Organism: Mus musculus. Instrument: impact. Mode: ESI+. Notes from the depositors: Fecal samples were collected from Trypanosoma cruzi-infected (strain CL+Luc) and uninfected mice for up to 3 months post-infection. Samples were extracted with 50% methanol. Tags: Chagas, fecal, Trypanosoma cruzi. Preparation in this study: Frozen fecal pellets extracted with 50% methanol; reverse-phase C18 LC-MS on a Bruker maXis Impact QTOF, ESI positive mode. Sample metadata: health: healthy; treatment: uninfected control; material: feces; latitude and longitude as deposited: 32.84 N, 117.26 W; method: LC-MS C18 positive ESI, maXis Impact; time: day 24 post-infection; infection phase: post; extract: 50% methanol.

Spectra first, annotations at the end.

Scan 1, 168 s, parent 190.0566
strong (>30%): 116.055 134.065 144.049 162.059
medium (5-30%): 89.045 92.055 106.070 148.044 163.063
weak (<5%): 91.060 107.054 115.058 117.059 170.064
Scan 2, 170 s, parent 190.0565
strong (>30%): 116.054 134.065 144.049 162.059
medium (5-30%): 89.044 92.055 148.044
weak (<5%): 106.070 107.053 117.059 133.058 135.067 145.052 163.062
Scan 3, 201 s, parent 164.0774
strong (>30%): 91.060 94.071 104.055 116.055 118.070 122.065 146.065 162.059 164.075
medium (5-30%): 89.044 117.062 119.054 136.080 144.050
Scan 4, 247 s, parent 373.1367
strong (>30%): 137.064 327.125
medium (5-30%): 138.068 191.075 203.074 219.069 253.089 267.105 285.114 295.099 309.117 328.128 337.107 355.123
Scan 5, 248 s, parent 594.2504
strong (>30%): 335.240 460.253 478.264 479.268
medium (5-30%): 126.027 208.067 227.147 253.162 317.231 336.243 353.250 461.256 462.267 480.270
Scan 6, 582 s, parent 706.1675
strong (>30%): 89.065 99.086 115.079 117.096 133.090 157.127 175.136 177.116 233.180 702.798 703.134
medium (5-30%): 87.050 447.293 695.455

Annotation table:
1 (190.0566): Likely formula C7H11NO3S ([M+H]+, ion C7H12NO3S+).
Peak assignments: 106.070 C4H12NS+ (C3O3 lost) | 116.055 C5H10NS+ (C2H2O3 lost) | 134.065 C5H12NOS+ (C2O2 lost) | 144.049 C6H10NOS+ (CH2O2 lost) | 148.044 C5H10NO2S+ (C2H2O lost) | 162.059 C6H12NO2S+ (CO lost)
Possible structures for C7H11NO3S [M+H]+ (probability): CC(NC1CCSC1=O)C(=O)O, p=13% | other, p=87%
2 (190.0565): Likely formula C7H11NO3S ([M+H]+, ion C7H12NO3S+).
Peak assignments: 89.044 C4H9S+ | 106.070 C4H12NS+ (C3O3 lost) | 107.053 C4H11OS+ (C3HNO2 lost) | 116.054 C5H10NS+ (C2H2O3 lost) | 134.065 C5H12NOS+ (C2O2 lost) | 144.049 C6H10NOS+ (CH2O2 lost) | 148.044 C5H10NO2S+ (C2H2O lost) | 162.059 C6H12NO2S+ (CO lost)
Possible structures for C7H11NO3S [M+H]+ (probability): CC(NC1CCSC1=O)C(=O)O, p=13% | other, p=87%
3 (164.0774): Ion formula C6H14NO2S+; adduct and structure open.
Peak assignments: 89.044 C4H9S+ (C2H5NO2 lost) | 116.055 C5H10NS+ (CH4O2 lost) | 118.070 C5H12NS+ (CH2O2 lost) | 119.054 C5H11OS+ (CH3NO lost) | 122.065 C4H12NOS+ (C2H2O lost) | 136.080 C5H14NOS+ (CO lost) | 146.065 C6H12NOS+ (H2O lost) | 164.075 precursor
4 (373.1367): The ion is best explained as C16H15F2N8O+.
Peak assignments: 355.123 C16H13F2N8+ (H2O lost)
5 (594.2504): Ion formula C26H44NO10S2+; adduct and structure open.
Peak assignments: 227.147 C13H23OS+
6 (706.1675): The ion is best explained as C33H38BrFNO10+.
